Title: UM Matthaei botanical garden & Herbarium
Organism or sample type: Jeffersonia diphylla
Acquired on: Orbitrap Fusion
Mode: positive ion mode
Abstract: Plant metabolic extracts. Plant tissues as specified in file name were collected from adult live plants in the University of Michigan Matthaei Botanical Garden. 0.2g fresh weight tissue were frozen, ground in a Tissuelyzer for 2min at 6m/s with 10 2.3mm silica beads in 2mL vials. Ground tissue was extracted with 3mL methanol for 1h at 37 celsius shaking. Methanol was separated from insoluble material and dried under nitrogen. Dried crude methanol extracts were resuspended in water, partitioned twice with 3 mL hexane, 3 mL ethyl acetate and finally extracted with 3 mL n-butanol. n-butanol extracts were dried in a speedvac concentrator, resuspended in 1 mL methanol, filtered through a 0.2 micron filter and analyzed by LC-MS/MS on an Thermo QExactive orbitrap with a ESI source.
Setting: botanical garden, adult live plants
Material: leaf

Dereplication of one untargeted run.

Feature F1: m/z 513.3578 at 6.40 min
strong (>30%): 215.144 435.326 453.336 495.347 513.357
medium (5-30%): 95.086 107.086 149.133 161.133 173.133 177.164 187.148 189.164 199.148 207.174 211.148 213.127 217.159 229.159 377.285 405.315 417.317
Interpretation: Composition C32H49O5+; not identified further.
Annotated peaks: 95.086 C7H11+; 107.086 C8H11+; 177.164 C13H21+; 199.148 C15H19+; 207.174 C14H23O+; 211.148 C16H19+; 213.127 C15H17O+; 215.144 C15H19O+; 217.159 C15H21O+; 229.159 C16H21O+; 377.285 C27H37O+; 405.315 C29H41O+; 417.317 C30H41O+ (loss of C2H8O4); 435.326 C30H43O2+ (loss of C2H6O3); 453.336 C30H45O3+ (loss of C2H4O2); 495.347 C32H47O4+ (loss of H2O); 513.357 C32H49O5+ precursor

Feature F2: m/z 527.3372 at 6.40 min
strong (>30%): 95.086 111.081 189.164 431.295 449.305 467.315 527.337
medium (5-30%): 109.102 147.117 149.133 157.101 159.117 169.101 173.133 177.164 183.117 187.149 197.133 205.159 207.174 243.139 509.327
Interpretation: Composition C32H47O6+; not identified further.
Annotated peaks: 95.086 C7H11+; 109.102 C8H13+; 111.081 C7H11O+; 157.101 C12H13+; 169.101 C13H13+; 177.164 C13H21+; 183.117 C14H15+; 197.133 C15H17+; 207.174 C14H23O+; 243.139 C16H19O2+; 431.295 C30H39O2+ (loss of C2H8O4); 449.305 C30H41O3+ (loss of C2H6O3); 467.315 C30H43O4+ (loss of C2H4O2); 509.327 C32H45O5+ (loss of H2O); 527.337 C32H47O6+ precursor

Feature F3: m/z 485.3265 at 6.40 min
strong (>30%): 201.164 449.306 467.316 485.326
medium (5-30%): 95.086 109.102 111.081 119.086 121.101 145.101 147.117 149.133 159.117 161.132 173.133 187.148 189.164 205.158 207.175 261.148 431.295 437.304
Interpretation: Composition C30H45O5+; not identified further.
Annotated peaks: 95.086 C7H11+; 109.102 C8H13+; 111.081 C7H11O+; 119.086 C9H11+; 145.101 C11H13+; 207.175 C14H23O+; 261.148 C16H21O3+; 431.295 C30H39O2+ (loss of 3 H2O); 437.304 C29H41O3+ (loss of CH4O2); 449.306 C30H41O3+ (loss of 2 H2O); 467.316 C30H43O4+ (loss of H2O); 485.326 C30H45O5+ precursor

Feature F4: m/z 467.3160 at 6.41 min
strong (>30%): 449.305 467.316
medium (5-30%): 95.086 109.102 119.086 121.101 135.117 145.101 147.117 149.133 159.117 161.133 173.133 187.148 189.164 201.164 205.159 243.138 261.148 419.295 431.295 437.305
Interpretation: Composition C30H43O4+; not identified further.
Annotated peaks: 95.086 C7H11+; 109.102 C8H13+; 119.086 C9H11+; 135.117 C10H15+; 145.101 C11H13+; 243.138 C16H19O2+; 261.148 C16H21O3+; 419.295 C29H39O2+ (loss of CH4O2); 431.295 C30H39O2+ (loss of 2 H2O); 437.305 C29H41O3+ (loss of CH2O); 449.305 C30H41O3+ (loss of H2O); 467.316 C30H43O4+ precursor

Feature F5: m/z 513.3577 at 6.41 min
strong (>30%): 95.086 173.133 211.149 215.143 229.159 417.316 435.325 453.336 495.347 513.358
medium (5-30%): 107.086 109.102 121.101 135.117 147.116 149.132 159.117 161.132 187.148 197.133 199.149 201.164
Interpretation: Composition C32H49O5+; not identified further.
Annotated peaks: 95.086 C7H11+; 107.086 C8H11+; 109.102 C8H13+; 135.117 C10H15+; 197.133 C15H17+; 199.149 C15H19+; 211.149 C16H19+; 215.143 C15H19O+; 229.159 C16H21O+; 417.316 C30H41O+ (loss of C2H8O4); 435.325 C30H43O2+ (loss of C2H6O3); 453.336 C30H45O3+ (loss of C2H4O2); 495.347 C32H47O4+ (loss of H2O); 513.358 C32H49O5+ precursor

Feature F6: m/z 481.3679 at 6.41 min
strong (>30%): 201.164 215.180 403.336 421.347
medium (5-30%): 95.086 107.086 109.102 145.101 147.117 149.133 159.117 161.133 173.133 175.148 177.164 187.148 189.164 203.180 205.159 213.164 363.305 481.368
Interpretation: Level 3: related to the [M+H-H2O]+ ion of methyl betulonate, C=C(C)C1CCC2(C(=O)OC)CCC3(C)C(CCC4C5(C)CCC(=O)C(C)(C)C5CCC43C)C12, with +CH2O (+30.0106 Da). Ion formula C32H49O3+. The formula is firmer than the structure.
Annotated peaks: 95.086 C7H11+; 107.086 C8H11+; 109.102 C8H13+; 145.101 C11H13+; 175.148 C13H19+; 177.164 C13H21+; 203.180 C15H23+; 213.164 C16H21+; 215.180 C16H23+; 421.347 C30H45O+ (loss of C2H4O2); 481.368 C32H49O3+ precursor

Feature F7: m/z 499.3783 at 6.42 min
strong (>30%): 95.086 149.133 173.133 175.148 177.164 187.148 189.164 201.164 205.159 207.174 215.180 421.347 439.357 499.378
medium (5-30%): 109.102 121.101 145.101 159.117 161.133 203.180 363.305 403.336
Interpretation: Composition C32H51O4+; not identified further. Likely class: Prenol lipids.
Annotated peaks: 95.086 C7H11+; 109.102 C8H13+; 145.101 C11H13+; 175.148 C13H19+; 177.164 C13H21+; 203.180 C15H23+; 207.174 C14H23O+; 215.180 C16H23+; 363.305 C27H39+; 403.336 C30H43+ (loss of C2H8O4); 421.347 C30H45O+ (loss of C2H6O3); 439.357 C30H47O2+ (loss of C2H4O2); 499.378 C32H51O4+ precursor

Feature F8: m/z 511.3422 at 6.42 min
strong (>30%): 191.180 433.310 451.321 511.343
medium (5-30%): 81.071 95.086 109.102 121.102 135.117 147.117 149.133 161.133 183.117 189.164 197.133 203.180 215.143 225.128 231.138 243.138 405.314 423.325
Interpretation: Composition C32H47O5+; not identified further. Likely class: Prenol lipids. May be an in-source fragment.
Annotated peaks: 81.071 C6H9+; 95.086 C7H11+; 109.102 C8H13+; 135.117 C10H15+; 183.117 C14H15+; 191.180 C14H23+; 197.133 C15H17+; 203.180 C15H23+; 215.143 C15H19O+; 225.128 C16H17O+; 231.138 C15H19O2+; 243.138 C16H19O2+; 405.314 C29H41O+; 423.325 C29H43O2+ (loss of C3H4O3); 433.310 C30H41O2+ (loss of C2H6O3); 451.321 C30H43O3+ (loss of C2H4O2); 511.343 C32H47O5+ precursor

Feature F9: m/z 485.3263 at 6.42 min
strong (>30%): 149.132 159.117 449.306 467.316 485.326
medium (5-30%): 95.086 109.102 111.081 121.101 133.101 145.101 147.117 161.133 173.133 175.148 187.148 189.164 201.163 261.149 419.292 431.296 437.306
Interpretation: Composition C30H45O5+; not identified further.
Annotated peaks: 95.086 C7H11+; 109.102 C8H13+; 111.081 C7H11O+; 145.101 C11H13+; 175.148 C13H19+; 261.149 C16H21O3+; 431.296 C30H39O2+ (loss of 3 H2O); 437.306 C29H41O3+ (loss of CH4O2); 449.306 C30H41O3+ (loss of 2 H2O); 467.316 C30H43O4+ (loss of H2O); 485.326 C30H45O5+ precursor

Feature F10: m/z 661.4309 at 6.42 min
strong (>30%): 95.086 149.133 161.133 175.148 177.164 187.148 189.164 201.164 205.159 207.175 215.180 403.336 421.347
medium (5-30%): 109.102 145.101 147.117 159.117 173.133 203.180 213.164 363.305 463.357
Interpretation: Composition C38H61O9+; not identified further.
Annotated peaks: 95.086 C7H11+; 109.102 C8H13+; 145.101 C11H13+; 175.148 C13H19+; 177.164 C13H21+; 203.180 C15H23+; 207.175 C14H23O+; 213.164 C16H21+; 215.180 C16H23+; 363.305 C27H39+; 403.336 C30H43+; 421.347 C30H45O+; 463.357 C32H47O2+

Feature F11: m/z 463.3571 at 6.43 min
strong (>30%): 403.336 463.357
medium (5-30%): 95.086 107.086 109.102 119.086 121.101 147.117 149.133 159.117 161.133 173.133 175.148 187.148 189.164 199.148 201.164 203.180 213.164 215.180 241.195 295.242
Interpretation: Composition C32H47O2+; not identified further.
Annotated peaks: 95.086 C7H11+; 107.086 C8H11+; 109.102 C8H13+; 119.086 C9H11+; 175.148 C13H19+; 199.148 C15H19+; 203.180 C15H23+; 213.164 C16H21+; 215.180 C16H23+; 241.195 C18H25+; 295.242 C22H31+; 403.336 C30H43+ (loss of C2H4O2); 463.357 C32H47O2+ precursor

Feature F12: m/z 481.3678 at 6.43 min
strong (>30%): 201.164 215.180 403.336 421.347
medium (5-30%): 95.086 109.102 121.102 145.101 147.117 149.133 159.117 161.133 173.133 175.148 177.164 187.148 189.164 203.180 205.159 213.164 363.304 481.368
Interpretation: Level 3: related to the [M+H-H2O]+ ion of 4,5,9,9,13,20,20-heptamethyl-24-oxahexacyclo[17.3.2.0<1,18>.0<4,17>.0<5,14>.0< 8,13>]tetracos-10-yl acetate, CC(=O)OC1CCC2(C)C(CCC3(C)C2CCC2C4C5OCC4(CCC5(C)C)CCC23C)C1(C)C, with +O -H2 (+13.9793 Da). That gives C32H49O3+. Suggests CH2 oxidized to a carbonyl. Treat the relationship as a lead only.
Annotated peaks: 95.086 C7H11+; 109.102 C8H13+; 145.101 C11H13+; 175.148 C13H19+; 177.164 C13H21+; 203.180 C15H23+; 213.164 C16H21+; 215.180 C16H23+; 421.347 C30H45O+ (loss of C2H4O2); 481.368 C32H49O3+ precursor

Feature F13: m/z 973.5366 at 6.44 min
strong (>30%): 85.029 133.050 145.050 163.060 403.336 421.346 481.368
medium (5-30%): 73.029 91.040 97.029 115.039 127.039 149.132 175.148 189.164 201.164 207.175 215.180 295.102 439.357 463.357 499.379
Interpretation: Composition C49H81O19+; not identified further.
Annotated peaks: 73.029 C3H5O2+; 85.029 C4H5O2+; 91.040 C3H7O3+; 97.029 C5H5O2+; 115.039 C5H7O3+; 127.039 C6H7O3+; 133.050 C5H9O4+; 145.050 C6H9O4+; 163.060 C6H11O5+; 175.148 C13H19+; 207.175 C14H23O+; 215.180 C16H23+; 295.102 C11H19O9+; 403.336 C30H43+; 421.346 C30H45O+; 439.357 C30H47O2+; 463.357 C32H47O2+; 481.368 C32H49O3+; 499.379 C32H51O4+

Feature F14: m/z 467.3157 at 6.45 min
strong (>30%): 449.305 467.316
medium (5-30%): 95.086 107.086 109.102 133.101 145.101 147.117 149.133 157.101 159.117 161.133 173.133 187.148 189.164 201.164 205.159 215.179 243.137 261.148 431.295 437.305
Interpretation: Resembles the [M+H-H2O]+ spectrum of Asiatic Acid (CC1CCC2(C(=O)O)CCC3(C)C(=CCC4C5(C)CC(O)C(O)C(C)(CO)C5CCC43C)C2C1C, m/z 471.3469); the precursor differs by -H4. That gives C30H43O4+. The formula is firmer than the structure. May be an in-source fragment of F9.
Annotated peaks: 95.086 C7H11+; 107.086 C8H11+; 109.102 C8H13+; 145.101 C11H13+; 157.101 C12H13+; 215.179 C16H23+; 243.137 C16H19O2+; 431.295 C30H39O2+ (loss of 2 H2O); 449.305 C30H41O3+ (loss of H2O); 467.316 C30H43O4+ precursor

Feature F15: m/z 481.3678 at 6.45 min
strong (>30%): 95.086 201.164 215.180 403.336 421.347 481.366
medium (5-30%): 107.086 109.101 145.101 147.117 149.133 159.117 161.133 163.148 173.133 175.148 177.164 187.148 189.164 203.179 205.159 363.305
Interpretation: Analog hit: methyl betulonate | C=C(C)C1CCC2(C(=O)OC)CCC3(C)C(CCC4C5(C)CCC(=O)C(C)(C)C5CCC43C)C12 | [M+H-H2O]+ | delta +30.0106 | +CH2O. Ion formula C32H49O3+. Treat the relationship as a lead only.
Annotated peaks: 95.086 C7H11+; 107.086 C8H11+; 109.101 C8H13+; 145.101 C11H13+; 163.148 C12H19+; 175.148 C13H19+; 177.164 C13H21+; 203.179 C15H23+; 215.180 C16H23+; 421.347 C30H45O+ (loss of C2H4O2); 481.366 C32H49O3+ precursor

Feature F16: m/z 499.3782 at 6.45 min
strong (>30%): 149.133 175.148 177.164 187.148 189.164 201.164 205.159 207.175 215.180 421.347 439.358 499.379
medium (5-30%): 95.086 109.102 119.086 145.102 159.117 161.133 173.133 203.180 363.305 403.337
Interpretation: Composition C32H51O4+; not identified further. Likely class: Prenol lipids.
Annotated peaks: 95.086 C7H11+; 109.102 C8H13+; 119.086 C9H11+; 145.102 C11H13+; 175.148 C13H19+; 177.164 C13H21+; 203.180 C15H23+; 207.175 C14H23O+; 215.180 C16H23+; 363.305 C27H39+; 403.337 C30H43+ (loss of C2H8O4); 421.347 C30H45O+ (loss of C2H6O3); 439.358 C30H47O2+ (loss of C2H4O2); 499.379 C32H51O4+ precursor

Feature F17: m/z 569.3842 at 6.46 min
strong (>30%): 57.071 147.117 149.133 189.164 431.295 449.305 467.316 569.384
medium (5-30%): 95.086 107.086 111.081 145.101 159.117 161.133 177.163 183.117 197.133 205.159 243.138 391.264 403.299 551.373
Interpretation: Composition C35H53O6+; not identified further.
Annotated peaks: 57.071 C4H9+; 95.086 C7H11+; 107.086 C8H11+; 111.081 C7H11O+; 145.101 C11H13+; 177.163 C13H21+; 183.117 C14H15+; 197.133 C15H17+; 243.138 C16H19O2+; 391.264 C27H35O2+; 403.299 C29H39O+; 449.305 C30H41O3+; 467.316 C30H43O4+; 551.373 C35H51O5+ (loss of H2O); 569.384 C35H53O6+ precursor

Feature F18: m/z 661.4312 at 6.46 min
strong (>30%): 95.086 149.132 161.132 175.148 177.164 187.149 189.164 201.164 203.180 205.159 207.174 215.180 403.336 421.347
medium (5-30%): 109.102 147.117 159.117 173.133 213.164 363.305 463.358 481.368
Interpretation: Composition C38H61O9+; not identified further.
Annotated peaks: 95.086 C7H11+; 109.102 C8H13+; 175.148 C13H19+; 177.164 C13H21+; 203.180 C15H23+; 207.174 C14H23O+; 213.164 C16H21+; 215.180 C16H23+; 363.305 C27H39+; 403.336 C30H43+; 421.347 C30H45O+; 463.358 C32H47O2+; 481.368 C32H49O3+

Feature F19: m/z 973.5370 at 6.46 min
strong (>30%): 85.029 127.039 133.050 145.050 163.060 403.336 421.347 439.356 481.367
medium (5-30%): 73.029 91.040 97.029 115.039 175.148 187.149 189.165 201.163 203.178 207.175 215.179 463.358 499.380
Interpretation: C49H81O19+; most likely C49H80O19 as [M+H]+. No structure assigned.
Annotated peaks: 73.029 C3H5O2+; 85.029 C4H5O2+; 91.040 C3H7O3+; 97.029 C5H5O2+; 115.039 C5H7O3+; 127.039 C6H7O3+; 133.050 C5H9O4+; 145.050 C6H9O4+; 163.060 C6H11O5+; 175.148 C13H19+; 207.175 C14H23O+; 215.179 C16H23+; 403.336 C30H43+; 421.347 C30H45O+; 439.356 C30H47O2+; 463.358 C32H47O2+; 481.367 C32H49O3+; 499.380 C32H51O4+

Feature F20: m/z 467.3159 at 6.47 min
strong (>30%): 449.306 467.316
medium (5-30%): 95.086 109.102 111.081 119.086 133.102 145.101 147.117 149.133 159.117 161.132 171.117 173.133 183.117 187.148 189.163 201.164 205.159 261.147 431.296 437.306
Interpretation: Composition C30H43O4+; not identified further.
Annotated peaks: 95.086 C7H11+; 109.102 C8H13+; 111.081 C7H11O+; 119.086 C9H11+; 145.101 C11H13+; 171.117 C13H15+; 183.117 C14H15+; 431.296 C30H39O2+ (loss of 2 H2O); 437.306 C29H41O3+ (loss of CH2O); 449.306 C30H41O3+ (loss of H2O); 467.316 C30H43O4+ precursor
